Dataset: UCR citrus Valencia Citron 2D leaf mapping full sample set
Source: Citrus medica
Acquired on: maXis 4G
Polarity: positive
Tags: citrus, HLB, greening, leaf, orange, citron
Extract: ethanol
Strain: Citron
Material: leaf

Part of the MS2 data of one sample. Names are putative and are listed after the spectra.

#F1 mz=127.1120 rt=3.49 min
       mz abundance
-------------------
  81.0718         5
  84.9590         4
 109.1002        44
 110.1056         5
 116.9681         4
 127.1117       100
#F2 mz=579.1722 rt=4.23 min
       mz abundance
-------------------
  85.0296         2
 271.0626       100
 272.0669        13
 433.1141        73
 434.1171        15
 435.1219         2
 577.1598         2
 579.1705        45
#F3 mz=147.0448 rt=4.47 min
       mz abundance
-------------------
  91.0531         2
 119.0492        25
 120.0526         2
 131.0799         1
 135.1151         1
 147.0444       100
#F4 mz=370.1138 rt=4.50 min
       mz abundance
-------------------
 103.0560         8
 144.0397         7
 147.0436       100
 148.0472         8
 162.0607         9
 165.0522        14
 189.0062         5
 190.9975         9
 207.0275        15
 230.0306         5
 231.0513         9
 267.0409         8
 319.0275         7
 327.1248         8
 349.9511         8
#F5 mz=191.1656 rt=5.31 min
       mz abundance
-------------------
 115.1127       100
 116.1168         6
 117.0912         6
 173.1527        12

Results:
F1 (127.1120): Composition C8H15O+; not identified further. (p = 0.99).
Peaks: 127.1117: C8H15O+ (precursor) | 109.1002: C8H13+ loss of H2O
F2 (579.1722): Rhoifolin, C27H30O14, [M+H]+, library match (level 2). SMILES c1(=O)cc(-c2ccc(O)cc2)oc2cc(OC3OC(CO)C(O)C(O)C3OC3OC(C)C(O)C(O)C3O)cc(O)c12 Could also be CC1OC(OC2OC(COc3cc(O)c4c(=O)cc(-c5ccc(O)cc5)oc4c3)C(O)C(O)C2O)C(O)C(O)C1O. Compound class: Phenylpropanoids and polyketides / Flavonoids.
Peaks: 579.1705: C27H31O14+ (precursor) | 433.1141: C21H21O10+
F3 (147.0448): Composition C9H7O2+; not identified further. May be an in-source fragment.
Peaks: 147.0444: C9H7O2+ (precursor) | 119.0492: C8H7O+ loss of CO | 91.0531: C7H7+ loss of C2O2
F4 (370.1138): C16H20NO9+; most likely C16H16O9 as [M+NH4]+. No structure assigned. Another ion of the same compound would help confirm this.
Peaks: 230.0306: C8H8NO7+ | 207.0275: C10H7O5+ | 147.0436: C9H7O2+
F5 (191.1656): C10H23O3+; most likely C10H22O3 as [M+H]+. No structure assigned. (p = 0.96).
Peaks: 173.1527: C10H21O2+ loss of H2O | 117.0912: C6H13O2+ loss of C4H10O | 115.1127: C7H15O+ loss of C3H8O2
